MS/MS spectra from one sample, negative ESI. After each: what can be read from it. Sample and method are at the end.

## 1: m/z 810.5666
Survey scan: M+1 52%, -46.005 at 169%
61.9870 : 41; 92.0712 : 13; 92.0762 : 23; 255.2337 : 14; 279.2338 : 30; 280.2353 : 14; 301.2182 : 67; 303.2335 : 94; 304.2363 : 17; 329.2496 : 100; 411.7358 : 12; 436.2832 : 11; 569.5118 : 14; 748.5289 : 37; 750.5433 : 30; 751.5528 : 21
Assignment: Composition C45H81NO9P-; not identified further. Likely class: Glycerophospholipids. It comes off at 790 s. CE 24.
Peak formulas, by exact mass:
  751.5528 C43H78NO7P-•
  748.5289 C43H75NO7P- (loss of C2H6O2)
  569.5118 C42H65-
  436.2832 C21H43NO6P-
  329.2496 C22H33O2-
  303.2335 C20H31O2-
  301.2182 C20H29O2-
  279.2338 C18H31O2-
  255.2337 C16H31O2-
  92.0712 C3H10NO2-

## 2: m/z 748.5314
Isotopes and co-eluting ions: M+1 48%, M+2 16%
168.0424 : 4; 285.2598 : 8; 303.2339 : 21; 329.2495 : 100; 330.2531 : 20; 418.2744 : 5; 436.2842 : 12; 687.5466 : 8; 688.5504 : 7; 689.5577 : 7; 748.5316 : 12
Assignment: C43H75NO7P-; most likely C43H76NO7P as [M-H]-. No structure assigned. Likely class: Glycerophospholipids. It comes off at 798 s. CE 24.
Peak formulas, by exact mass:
  748.5316 C43H75NO7P- precursor
  436.2842 C21H43NO6P-
  418.2744 C21H41NO5P-
  329.2495 C22H33O2-
  303.2339 C20H31O2-
  285.2598 C21H33-

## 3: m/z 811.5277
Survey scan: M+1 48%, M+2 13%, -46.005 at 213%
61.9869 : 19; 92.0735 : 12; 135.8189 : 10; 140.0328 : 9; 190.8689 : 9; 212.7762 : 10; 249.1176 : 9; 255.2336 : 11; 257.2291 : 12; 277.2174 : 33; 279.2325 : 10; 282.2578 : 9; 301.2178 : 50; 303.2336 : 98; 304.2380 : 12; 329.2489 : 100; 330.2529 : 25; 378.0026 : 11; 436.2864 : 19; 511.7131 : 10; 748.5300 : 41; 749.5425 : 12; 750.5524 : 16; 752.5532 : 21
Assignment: Unknown. It comes off at 791 s. CE 24.

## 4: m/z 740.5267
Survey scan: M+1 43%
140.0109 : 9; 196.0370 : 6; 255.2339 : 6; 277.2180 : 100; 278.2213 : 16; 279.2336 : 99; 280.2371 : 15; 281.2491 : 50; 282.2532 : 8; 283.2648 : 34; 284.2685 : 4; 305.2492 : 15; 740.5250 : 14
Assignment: Fragments are those of a phosphatidylethanolamine. Mass fits PE 36:3, C41H76NO8P, as [M-H]-. Sum composition; the individual chains are not resolved. It comes off at 797 s. CE 24.
Peak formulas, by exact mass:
  740.5250 C41H75NO8P- precursor
  305.2492 C20H33O2-
  283.2648 C18H35O2-
  281.2491 C18H33O2-
  279.2336 C18H31O2-
  277.2180 C18H29O2-
  255.2339 C16H31O2-

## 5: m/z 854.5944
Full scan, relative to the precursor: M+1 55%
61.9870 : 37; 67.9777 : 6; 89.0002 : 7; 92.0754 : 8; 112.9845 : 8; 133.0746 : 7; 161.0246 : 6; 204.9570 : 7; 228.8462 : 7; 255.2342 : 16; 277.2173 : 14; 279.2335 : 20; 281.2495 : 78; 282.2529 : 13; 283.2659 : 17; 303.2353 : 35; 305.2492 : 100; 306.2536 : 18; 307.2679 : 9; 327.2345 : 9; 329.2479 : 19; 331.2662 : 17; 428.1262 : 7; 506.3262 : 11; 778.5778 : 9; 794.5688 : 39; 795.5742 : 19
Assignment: Fragments are those of a phosphatidylcholine. Mass fits PC 18:1_20:3, C46H84NO8P, as [M+HCOO]-. Double-bond positions are not determined. It comes off at 801 s. CE 24.
Peak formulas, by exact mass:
  778.5778 C45H81NO7P- (loss of C2H4O3)
  506.3262 C25H49NO7P-
  327.2345 C22H31O2-
  305.2492 C20H33O2-
  281.2495 C18H33O2-
  279.2335 C18H31O2-
  277.2173 C18H29O2-
  255.2342 C16H31O2-
  161.0246 C9H5O3-

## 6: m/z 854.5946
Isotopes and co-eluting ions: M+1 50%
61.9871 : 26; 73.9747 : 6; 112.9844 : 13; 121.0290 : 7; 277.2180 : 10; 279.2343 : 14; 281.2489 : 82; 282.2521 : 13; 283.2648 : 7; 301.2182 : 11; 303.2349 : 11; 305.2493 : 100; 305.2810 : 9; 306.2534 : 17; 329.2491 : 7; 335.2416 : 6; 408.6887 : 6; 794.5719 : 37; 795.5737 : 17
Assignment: Level 3: PC 18:1_20:3 | C46H84NO8P | [M+HCOO]-. It comes off at 790 s. CE 24.
Peak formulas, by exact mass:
  794.5719 C45H81NO8P- (loss of C2H4O2)
  329.2491 C22H33O2-
  305.2493 C20H33O2-
  301.2182 C20H29O2-
  283.2648 C18H35O2-
  281.2489 C18H33O2-
  279.2343 C18H31O2-
  277.2180 C18H29O2-
  121.0290 C7H5O2-

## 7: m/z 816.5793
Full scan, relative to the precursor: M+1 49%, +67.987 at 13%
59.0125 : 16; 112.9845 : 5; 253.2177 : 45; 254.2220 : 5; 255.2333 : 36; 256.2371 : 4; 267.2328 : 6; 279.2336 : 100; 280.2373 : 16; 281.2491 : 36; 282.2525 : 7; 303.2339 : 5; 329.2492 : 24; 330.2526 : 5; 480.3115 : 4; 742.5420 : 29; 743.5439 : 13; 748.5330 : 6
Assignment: PC 34:2, C42H80NO8P, [M+CH3COO]-; phosphatidylcholine by its class-specific fragments. It comes off at 793 s. CE 24.
Peak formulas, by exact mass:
  742.5420 C41H77NO8P- (loss of C3H6O2)
  480.3115 C23H47NO7P-
  329.2492 C22H33O2-
  303.2339 C20H31O2-
  281.2491 C18H33O2-
  279.2336 C18H31O2-
  267.2328 C17H31O2-
  255.2333 C16H31O2-
  253.2177 C16H29O2-

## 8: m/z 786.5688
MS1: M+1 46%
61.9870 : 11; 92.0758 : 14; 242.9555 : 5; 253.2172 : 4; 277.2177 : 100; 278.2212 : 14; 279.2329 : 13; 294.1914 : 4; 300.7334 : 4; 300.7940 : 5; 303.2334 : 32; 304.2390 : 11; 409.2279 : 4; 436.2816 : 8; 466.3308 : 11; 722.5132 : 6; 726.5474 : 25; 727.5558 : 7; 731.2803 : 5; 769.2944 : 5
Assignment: Composition C43H81NO9P-; not identified further. Likely class: Glycerophospholipids. It comes off at 800 s. CE 24.
Peak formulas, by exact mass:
  726.5474 C41H77NO7P- (loss of C2H4O2)
  722.5132 C41H73NO7P- (loss of C2H8O2)
  466.3308 C23H49NO6P-
  303.2334 C20H31O2-
  279.2329 C18H31O2-
  277.2177 C18H29O2-
  253.2172 C16H29O2-

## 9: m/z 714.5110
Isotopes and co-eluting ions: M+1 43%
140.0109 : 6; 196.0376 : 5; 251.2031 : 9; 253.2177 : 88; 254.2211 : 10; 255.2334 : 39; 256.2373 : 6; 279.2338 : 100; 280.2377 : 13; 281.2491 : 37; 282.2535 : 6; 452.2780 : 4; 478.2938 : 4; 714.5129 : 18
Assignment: Level 3: PE 34:2 | C39H74NO8P | [M-H]-. Only the total of carbons and double bonds is known. It comes off at 794 s. CE 24.
Peak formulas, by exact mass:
  714.5129 C39H73NO8P- precursor
  478.2938 C23H45NO7P-
  452.2780 C21H43NO7P-
  281.2491 C18H33O2-
  279.2338 C18H31O2-
  255.2334 C16H31O2-
  253.2177 C16H29O2-
  251.2031 C16H27O2-
  196.0376 C5H11NO5P-

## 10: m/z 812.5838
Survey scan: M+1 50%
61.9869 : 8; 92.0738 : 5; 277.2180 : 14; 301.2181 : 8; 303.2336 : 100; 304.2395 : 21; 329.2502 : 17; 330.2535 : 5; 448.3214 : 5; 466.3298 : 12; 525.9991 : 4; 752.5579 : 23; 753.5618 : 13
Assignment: C45H83NO9P-; most likely C44H82NO7P as [M+HCOO]-. No structure assigned. Likely class: Glycerophospholipids. It comes off at 802 s. CE 24.
Peak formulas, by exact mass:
  466.3298 C27H46O6-•
  448.3214 C23H47NO5P-
  329.2502 C22H33O2-
  303.2336 C20H31O2-
  301.2181 C20H29O2-
  277.2180 C18H29O2-

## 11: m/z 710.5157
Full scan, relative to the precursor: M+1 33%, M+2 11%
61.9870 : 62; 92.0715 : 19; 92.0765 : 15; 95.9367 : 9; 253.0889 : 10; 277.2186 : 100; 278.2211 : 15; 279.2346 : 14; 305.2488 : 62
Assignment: Composition C40H73NO7P-; not identified further. Likely class: Glycerophospholipids. It comes off at 797 s. CE 24.
Peak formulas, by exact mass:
  305.2488 C20H33O2-
  277.2186 C18H29O2-
  92.0715 C3H10NO2-

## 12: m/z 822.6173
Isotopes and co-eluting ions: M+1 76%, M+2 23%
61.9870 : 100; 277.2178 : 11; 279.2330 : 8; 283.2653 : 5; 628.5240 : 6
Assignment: Unknown. It comes off at 802 s. CE 24.

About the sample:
Species: Homo sapiens
Instrument: Thermo Q Exactive Orbitrap
Study design: Untargeted lipidomics of three human cell types (THP1, K562 and mobilized peripheral blood CD34+ cells) at baseline, focusing on phospholipids relevant to endosomal antiviral immunity. The design compares cell types, each with three replicates, in both ionisation polarities.
Sample: strain: THP1; material: cultured cells; genotype: IFITM3 overexpression; chromatography: Reversed phase; ACQUITY UPLC HSS T3 (150 x 2.1mm,1.8um); group: THP1 Oe-IFITM3
Data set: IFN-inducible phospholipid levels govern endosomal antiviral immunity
